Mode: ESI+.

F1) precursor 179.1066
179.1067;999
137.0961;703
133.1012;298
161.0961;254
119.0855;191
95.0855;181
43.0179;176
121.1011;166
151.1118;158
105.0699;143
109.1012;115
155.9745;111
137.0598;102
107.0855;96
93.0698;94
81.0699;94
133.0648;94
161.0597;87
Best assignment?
C11H15O2+; most likely C11H14O2 as [M+H]+. No structure assigned. tR 0.1 min.
Peak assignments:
43.0179 = C2H3O+
81.0699 = C6H9+
93.0698 = C7H9+
95.0855 = C7H11+
105.0699 = C8H9+
107.0855 = C8H11+
109.1012 = C8H13+
119.0855 = C9H11+
133.0648 = C9H9O+
133.1012 = C10H13+
137.0598 = C8H9O2+
137.0961 = C9H13O+
151.1118 = C10H15O+
161.0961 = C11H13O+
179.1067 = C11H15O2+ precursor
Chance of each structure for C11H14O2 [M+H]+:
3-acetyl-2,4,4-trimethylcyclohexa-2,5-dien-1-one, CC(=O)C1=C(C)C(=O)C=CC1(C)C 0.16
2,6-dimethyl-6-(2-oxopropyl)cyclohexa-2,4-dien-1-one, CC(=O)CC1(C)C=CC=C(C)C1=O 0.10
5-acetyl-4,6,6-trimethylcyclohexa-2,4-dien-1-one, CC(=O)C1=C(C)C=CC(=O)C1(C)C 0.07
none of these 0.67

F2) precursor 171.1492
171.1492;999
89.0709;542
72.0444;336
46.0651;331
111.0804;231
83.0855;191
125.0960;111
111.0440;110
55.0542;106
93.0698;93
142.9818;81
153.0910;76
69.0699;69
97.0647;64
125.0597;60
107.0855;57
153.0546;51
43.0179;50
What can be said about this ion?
C9H19N2O+; most likely C9H18N2O as [M+H]+. No structure assigned. tR 0.1 min.
Peak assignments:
43.0179 = C2H3O+
46.0651 = C2H8N+
55.0542 = C4H7+
69.0699 = C5H9+
72.0444 = C3H6NO+
83.0855 = C6H11+
89.0709 = C3H9N2O+
93.0698 = C7H9+
97.0647 = C6H9O+
107.0855 = C8H11+
111.0804 = C7H11O+
125.0960 = C8H13O+
171.1492 = C9H19N2O+ precursor
Chance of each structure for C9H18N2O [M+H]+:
3-Cyclohexyl-1,1-dimethylurea, CN(C)C(=O)NC1CCCCC1 0.35
none of these 0.65

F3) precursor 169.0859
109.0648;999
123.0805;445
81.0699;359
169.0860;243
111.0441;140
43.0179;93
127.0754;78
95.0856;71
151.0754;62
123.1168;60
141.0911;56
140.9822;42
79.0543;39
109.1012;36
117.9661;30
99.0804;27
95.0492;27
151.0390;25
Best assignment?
C9H13O3+; most likely C9H12O3 as [M+H]+. No structure assigned. tR 0.4 min.
Peak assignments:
43.0179 = C2H3O+
81.0699 = C6H9+
95.0856 = C7H11+
109.0648 = C7H9O+
111.0441 = C6H7O2+
127.0754 = C7H11O2+
141.0911 = C8H13O2+
151.0754 = C9H11O2+
169.0860 = C9H13O3+ precursor
Chance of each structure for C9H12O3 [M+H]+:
3-methyl-2-(3-oxobutyl)-2H-furan-5-one, CC(=O)CCC1OC(=O)C=C1C 0.27
3,5-dimethyl-5-(2-oxopropyl)furan-2-one, CC(=O)CC1(C)C=C(C)C(=O)O1 0.14
CC(=O)CCC1=C(C)COC1=O (in silico) 0.05
none of these 0.54

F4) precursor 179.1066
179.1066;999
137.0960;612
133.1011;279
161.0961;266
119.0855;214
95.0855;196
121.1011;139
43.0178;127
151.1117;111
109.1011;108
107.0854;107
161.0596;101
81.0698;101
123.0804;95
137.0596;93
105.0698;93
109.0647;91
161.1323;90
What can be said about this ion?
C11H15O2+; most likely C11H14O2 as [M+H]+. No structure assigned. tR 0.5 min.
Peak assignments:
43.0178 = C2H3O+
81.0698 = C6H9+
95.0855 = C7H11+
105.0698 = C8H9+
107.0854 = C8H11+
109.0647 = C7H9O+
109.1011 = C8H13+
119.0855 = C9H11+
133.1011 = C10H13+
137.0596 = C8H9O2+
137.0960 = C9H13O+
151.1117 = C10H15O+
161.0961 = C11H13O+
179.1066 = C11H15O2+ precursor
Chance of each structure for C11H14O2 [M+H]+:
3-acetyl-2,4,4-trimethylcyclohexa-2,5-dien-1-one, CC(=O)C1=C(C)C(=O)C=CC1(C)C 0.16
2,6-dimethyl-6-(2-oxopropyl)cyclohexa-2,4-dien-1-one, CC(=O)CC1(C)C=CC=C(C)C1=O 0.10
5-acetyl-4,6,6-trimethylcyclohexa-2,4-dien-1-one, CC(=O)C1=C(C)C=CC(=O)C1(C)C 0.07
none of these 0.67

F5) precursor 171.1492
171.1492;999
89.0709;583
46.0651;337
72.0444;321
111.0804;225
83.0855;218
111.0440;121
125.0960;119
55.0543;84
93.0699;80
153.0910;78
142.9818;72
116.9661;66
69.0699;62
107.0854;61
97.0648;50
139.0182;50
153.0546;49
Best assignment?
C9H19N2O+; most likely C9H18N2O as [M+H]+. No structure assigned. tR 0.6 min.
Peak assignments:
46.0651 = C2H8N+
55.0543 = C4H7+
69.0699 = C5H9+
72.0444 = C3H6NO+
83.0855 = C6H11+
89.0709 = C3H9N2O+
93.0699 = C7H9+
97.0648 = C6H9O+
107.0854 = C8H11+
111.0804 = C7H11O+
125.0960 = C8H13O+
171.1492 = C9H19N2O+ precursor
Chance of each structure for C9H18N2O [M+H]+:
3-Cyclohexyl-1,1-dimethylurea, CN(C)C(=O)NC1CCCCC1 0.36
none of these 0.64

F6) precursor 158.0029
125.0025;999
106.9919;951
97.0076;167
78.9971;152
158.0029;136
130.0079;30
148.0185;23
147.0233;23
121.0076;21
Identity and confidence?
No confident match or formula. tR 0.6 min.

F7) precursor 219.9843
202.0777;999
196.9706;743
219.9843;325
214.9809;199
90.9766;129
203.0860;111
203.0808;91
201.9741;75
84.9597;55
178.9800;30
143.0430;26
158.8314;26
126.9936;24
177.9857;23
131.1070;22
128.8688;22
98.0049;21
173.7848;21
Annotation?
No confident match or formula. tR 0.7 min.

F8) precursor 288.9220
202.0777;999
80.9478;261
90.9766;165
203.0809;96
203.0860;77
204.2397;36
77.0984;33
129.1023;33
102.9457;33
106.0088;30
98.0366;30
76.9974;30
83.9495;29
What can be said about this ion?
Unknown. tR 0.7 min.

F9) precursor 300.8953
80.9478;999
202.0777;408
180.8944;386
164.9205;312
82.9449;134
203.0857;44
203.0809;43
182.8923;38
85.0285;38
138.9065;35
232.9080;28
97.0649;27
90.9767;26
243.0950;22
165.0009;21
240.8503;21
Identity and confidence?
No annotation. tR 0.7 min.

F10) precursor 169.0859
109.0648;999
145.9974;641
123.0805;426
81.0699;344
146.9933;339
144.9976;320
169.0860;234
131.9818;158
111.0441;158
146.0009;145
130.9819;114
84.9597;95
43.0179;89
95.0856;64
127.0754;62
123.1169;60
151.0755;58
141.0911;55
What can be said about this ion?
Composition C9H13O3+; not identified further. tR 0.9 min.
Peak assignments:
43.0179 = C2H3O+
81.0699 = C6H9+
95.0856 = C7H11+
109.0648 = C7H9O+
111.0441 = C6H7O2+
127.0754 = C7H11O2+
141.0911 = C8H13O2+
151.0755 = C9H11O2+
169.0860 = C9H13O3+ precursor

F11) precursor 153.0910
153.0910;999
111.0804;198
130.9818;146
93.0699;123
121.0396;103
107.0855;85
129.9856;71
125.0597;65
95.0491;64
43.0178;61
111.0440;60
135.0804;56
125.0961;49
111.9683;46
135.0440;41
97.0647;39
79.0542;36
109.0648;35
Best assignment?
Composition C9H13O2+; not identified further. tR 1.4 min.
Peak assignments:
43.0178 = C2H3O+
79.0542 = C6H7+
93.0699 = C7H9+
95.0491 = C6H7O+
97.0647 = C6H9O+
107.0855 = C8H11+
109.0648 = C7H9O+
111.0440 = C6H7O2+
111.0804 = C7H11O+
125.0597 = C7H9O2+
125.0961 = C8H13O+
135.0804 = C9H11O+
153.0910 = C9H13O2+ precursor

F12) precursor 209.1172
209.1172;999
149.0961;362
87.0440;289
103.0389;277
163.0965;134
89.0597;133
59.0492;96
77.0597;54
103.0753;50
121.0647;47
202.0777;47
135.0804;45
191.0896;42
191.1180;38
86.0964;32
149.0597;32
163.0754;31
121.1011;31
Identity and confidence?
Composition C12H17O3+; not identified further. tR 1.9 min.
Peak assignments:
59.0492 = C3H7O+
77.0597 = C3H9O2+
87.0440 = C4H7O2+
103.0389 = C4H7O3+
103.0753 = C5H11O2+
121.0647 = C8H9O+
135.0804 = C9H11O+
149.0597 = C9H9O2+
149.0961 = C10H13O+
163.0754 = C10H11O2+
209.1172 = C12H17O3+ precursor

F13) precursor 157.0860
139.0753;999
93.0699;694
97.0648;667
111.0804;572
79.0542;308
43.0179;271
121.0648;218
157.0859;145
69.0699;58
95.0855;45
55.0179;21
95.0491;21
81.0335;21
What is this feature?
Composition C8H13O3+; not identified further. tR 2.7 min.
Peak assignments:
43.0179 = C2H3O+
69.0699 = C5H9+
79.0542 = C6H7+
93.0699 = C7H9+
95.0855 = C7H11+
97.0648 = C6H9O+
111.0804 = C7H11O+
121.0648 = C8H9O+
139.0753 = C8H11O2+
157.0859 = C8H13O3+ precursor

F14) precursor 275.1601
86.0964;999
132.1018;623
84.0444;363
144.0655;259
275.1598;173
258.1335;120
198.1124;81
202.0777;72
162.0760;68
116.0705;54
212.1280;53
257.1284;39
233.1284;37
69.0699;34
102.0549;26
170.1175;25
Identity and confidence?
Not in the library, but it fragments like gamma-Glutamylleucine (CC(C)CC(NC(=O)CCC(N)C(=O)O)C(=O)O) offset by +14.0157 = +CH2. Formula C12H22N2O5, [M+H]+. Likely change: one more CH2 (methylated form or homolog). The formula is firmer than the structure. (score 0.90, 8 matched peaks). tR 2.9 min.
Peak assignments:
84.0444 = C4H6NO+
86.0964 = C5H12N+
102.0549 = C4H8NO2+
116.0705 = C5H10NO2+
132.1018 = C6H14NO2+
144.0655 = C6H10NO3+
170.1175 = C9H16NO2+
198.1124 = C10H16NO3+
212.1280 = C11H18NO3+
258.1335 = C12H20NO5+
275.1598 = C12H23N2O5+ precursor

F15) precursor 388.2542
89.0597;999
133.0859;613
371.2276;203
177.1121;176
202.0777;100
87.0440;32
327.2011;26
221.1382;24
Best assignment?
C16H34O9, seen as [M+NH4]+; assigned to Octaethylene glycol, OCCOCCOCCOCCOCCOCCOCCOCCO. tR 3.2 min.
Peak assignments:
89.0597 = C4H9O2+ (*CCOCCO)
133.0859 = C6H13O3+ (*CCOCCOCCO)
177.1121 = C8H17O4+ (*CCOCCOCCOCCO)
371.2276 = C16H35O9+
Chance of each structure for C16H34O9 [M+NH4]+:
Octaethylene glycol, OCCOCCOCCOCCOCCOCCOCCOCCO 0.90
none of these 0.10

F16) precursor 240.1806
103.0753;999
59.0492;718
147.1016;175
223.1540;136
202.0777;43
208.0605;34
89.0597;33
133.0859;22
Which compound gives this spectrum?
C10H22O5, seen as [M+NH4]+; assigned to Tetraglyme, COCCOCCOCCOCCOC. Class: Organooxygen compounds. tR 3.5 min.
Peak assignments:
59.0492 = C3H7O+
103.0753 = C5H11O2+ (*CCOCCOC)
147.1016 = C7H15O3+ (*CCOCCOCCOC)
223.1540 = C10H23O5+
Chance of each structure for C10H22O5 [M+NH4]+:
Tetraglyme, COCCOCCOCCOCCOC 0.99
none of these 0.01

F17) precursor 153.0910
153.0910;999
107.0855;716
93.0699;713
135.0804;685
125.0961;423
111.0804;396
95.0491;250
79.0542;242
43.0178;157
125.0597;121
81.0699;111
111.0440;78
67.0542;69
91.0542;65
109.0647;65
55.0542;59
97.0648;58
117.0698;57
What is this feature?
Composition C9H13O2+; not identified further. May be an in-source fragment. tR 3.8 min.
Peak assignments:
43.0178 = C2H3O+
55.0542 = C4H7+
67.0542 = C5H7+
79.0542 = C6H7+
81.0699 = C6H9+
91.0542 = C7H7+
93.0699 = C7H9+
95.0491 = C6H7O+
97.0648 = C6H9O+
107.0855 = C8H11+
109.0647 = C7H9O+
111.0440 = C6H7O2+
111.0804 = C7H11O+
117.0698 = C9H9+
125.0597 = C7H9O2+
125.0961 = C8H13O+
135.0804 = C9H11O+
153.0910 = C9H13O2+ precursor

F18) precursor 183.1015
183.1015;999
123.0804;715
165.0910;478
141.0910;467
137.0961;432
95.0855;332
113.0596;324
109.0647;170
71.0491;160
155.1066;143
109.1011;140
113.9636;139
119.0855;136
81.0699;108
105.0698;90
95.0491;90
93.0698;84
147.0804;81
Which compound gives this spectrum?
Composition C10H15O3+; not identified further. tR 4.1 min.
Peak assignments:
71.0491 = C4H7O+
81.0699 = C6H9+
93.0698 = C7H9+
95.0491 = C6H7O+
95.0855 = C7H11+
105.0698 = C8H9+
109.0647 = C7H9O+
109.1011 = C8H13+
113.0596 = C6H9O2+
119.0855 = C9H11+
137.0961 = C9H13O+
141.0910 = C8H13O2+
147.0804 = C10H11O+
155.1066 = C9H15O2+
165.0910 = C10H13O2+
183.1015 = C10H15O3+ precursor

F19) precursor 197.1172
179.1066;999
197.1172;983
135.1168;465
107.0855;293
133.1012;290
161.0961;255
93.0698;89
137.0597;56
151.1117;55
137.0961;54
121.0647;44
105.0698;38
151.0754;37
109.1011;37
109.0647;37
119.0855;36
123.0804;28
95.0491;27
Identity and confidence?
Level 2: Loliolide | C11H16O3 | [M+H]+ | CC1(C)CC(O)CC2(C)OC(=O)C=C12. tR 4.3 min.
Peak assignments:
93.0698 = C7H9+
95.0491 = C6H7O+
105.0698 = C8H9+
107.0855 = C8H11+
109.0647 = C7H9O+
109.1011 = C8H13+
119.0855 = C9H11+
121.0647 = C8H9O+
133.1012 = C10H13+
135.1168 = C10H15+
137.0597 = C8H9O2+
137.0961 = C9H13O+
151.0754 = C9H11O2+
151.1117 = C10H15O+
161.0961 = C11H13O+
179.1066 = C11H15O2+
197.1172 = C11H17O3+ precursor

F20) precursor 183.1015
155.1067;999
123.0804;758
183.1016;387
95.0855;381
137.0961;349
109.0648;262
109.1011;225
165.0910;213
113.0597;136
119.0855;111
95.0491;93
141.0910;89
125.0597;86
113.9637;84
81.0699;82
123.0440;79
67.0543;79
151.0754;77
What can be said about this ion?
Composition C10H15O3+; not identified further. tR 4.6 min.
Peak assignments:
67.0543 = C5H7+
81.0699 = C6H9+
95.0491 = C6H7O+
95.0855 = C7H11+
109.0648 = C7H9O+
109.1011 = C8H13+
113.0597 = C6H9O2+
119.0855 = C9H11+
123.0440 = C7H7O2+
125.0597 = C7H9O2+
137.0961 = C9H13O+
141.0910 = C8H13O2+
151.0754 = C9H11O2+
155.1067 = C9H15O2+
165.0910 = C10H13O2+
183.1016 = C10H15O3+ precursor

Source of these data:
Acquired on: Orbitrap Exploris 120
Preparation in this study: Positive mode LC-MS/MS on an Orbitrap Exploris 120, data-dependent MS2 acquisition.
Study design: Interlaboratory LC-MS comparison of marine dissolved organic matter and algal extracts. Samples include an algal extract, a marine DOM sample, and mixtures of the two at different ratios, measured in triplicate with blanks and QC.
Sample metadata: material: algal extract mixed with marine dissolved organic matter; method: positive mode, MS2, Orbitrap Exploris 120
Study: DOM Interlab LCMS Study - Lab 19
Keywords: Marine DOM, Algal Extract, Interlab LCMS Study
